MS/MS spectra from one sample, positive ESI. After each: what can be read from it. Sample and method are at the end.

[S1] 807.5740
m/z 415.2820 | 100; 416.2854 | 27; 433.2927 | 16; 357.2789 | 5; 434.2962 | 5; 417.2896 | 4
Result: Composition C48H80NaO8+; not identified further. It comes off at 5.9 min.
Annotated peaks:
- 357.2789 C24H37O2+

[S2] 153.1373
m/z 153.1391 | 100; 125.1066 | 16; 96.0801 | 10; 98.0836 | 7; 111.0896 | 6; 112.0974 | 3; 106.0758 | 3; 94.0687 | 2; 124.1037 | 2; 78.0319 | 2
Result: Composition C9H17N2+; not identified further. It comes off at 7.0 min.
Annotated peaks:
- 96.0801 C6H10N+ (loss of C3H7N)
- 125.1066 C7H13N2+ (loss of C2H4)
- 153.1391 C9H17N2+ precursor

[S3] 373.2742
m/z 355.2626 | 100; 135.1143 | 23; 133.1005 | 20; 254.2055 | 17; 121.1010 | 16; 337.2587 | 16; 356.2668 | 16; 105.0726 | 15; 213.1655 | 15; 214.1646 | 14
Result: Composition C24H37O3+; not identified further. Likely class: Steroids and steroid derivatives. It comes off at 5.6 min.
Annotated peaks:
- 121.1010 C9H13+
- 133.1005 C10H13+
- 355.2626 C24H35O2+ (loss of H2O)

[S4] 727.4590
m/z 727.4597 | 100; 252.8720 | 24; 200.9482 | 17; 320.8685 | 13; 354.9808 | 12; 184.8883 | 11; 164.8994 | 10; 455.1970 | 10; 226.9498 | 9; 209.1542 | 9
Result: Unassigned. It comes off at 6.6 min.

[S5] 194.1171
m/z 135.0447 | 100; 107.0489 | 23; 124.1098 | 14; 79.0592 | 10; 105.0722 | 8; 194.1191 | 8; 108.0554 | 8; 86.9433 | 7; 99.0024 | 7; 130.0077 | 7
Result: Composition C11H16NO2+; not identified further. It comes off at 5.0 min.
Annotated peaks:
- 107.0489 C7H7O+ (loss of C4H9NO)
- 135.0447 C8H7O2+ (loss of C3H9N)
- 194.1191 C11H16NO2+ precursor

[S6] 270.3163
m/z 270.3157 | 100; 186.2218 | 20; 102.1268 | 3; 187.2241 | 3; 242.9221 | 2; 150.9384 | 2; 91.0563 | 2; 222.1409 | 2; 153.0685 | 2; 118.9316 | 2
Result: Composition C18H40N+; not identified further. Likely class: Organonitrogen compounds. It comes off at 5.4 min.
Annotated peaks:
- 102.1268 C6H16N+ (loss of C12H24)
- 186.2218 C12H28N+ (loss of C6H12)
- 270.3157 C18H40N+ precursor

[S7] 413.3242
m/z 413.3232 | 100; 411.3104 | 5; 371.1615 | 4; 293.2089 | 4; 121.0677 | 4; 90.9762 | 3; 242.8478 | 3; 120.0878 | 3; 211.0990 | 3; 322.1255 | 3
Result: Unknown. It comes off at 6.9 min.

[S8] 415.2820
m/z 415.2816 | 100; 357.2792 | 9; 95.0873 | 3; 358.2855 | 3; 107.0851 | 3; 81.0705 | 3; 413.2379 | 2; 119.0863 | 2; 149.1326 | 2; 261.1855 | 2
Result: Composition C24H40NaO4+; not identified further. It comes off at 5.9 min.
Ranked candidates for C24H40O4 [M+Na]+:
- 0.07 Deoxycholic acid, CC(CCC(=O)O)C1CCC2C3CCC4CC(O)CCC4(C)C3CC(O)C12C
- 0.04 ChenoDeoxyCholic acid, CC(CCC(=O)O)C1CCC2C3C(O)CC4CC(O)CCC4(C)C3CCC12C
- 0.89 not listed
Annotated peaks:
- 81.0705 C6H9+
- 107.0851 C8H11+
- 119.0863 C9H11+
- 149.1326 C11H17+
- 261.1855 C17H25O2+ (loss of C7H15NaO2)
- 357.2792 C24H37O2+ (loss of H3NaO2)
- 415.2816 C24H40NaO4+ precursor

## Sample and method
Organism: Cutibacterium acnes
Mass spectrometer: maXis
Sample: material: bacterial culture; strain: Propionibacterium acnes HL027PA2; extract: methanol; time: 72 h anaerobic incubation; medium: reinforced clostridial medium with bile salts; method: polar C18 reverse phase, positive ESI, maXis Q-ToF
Title: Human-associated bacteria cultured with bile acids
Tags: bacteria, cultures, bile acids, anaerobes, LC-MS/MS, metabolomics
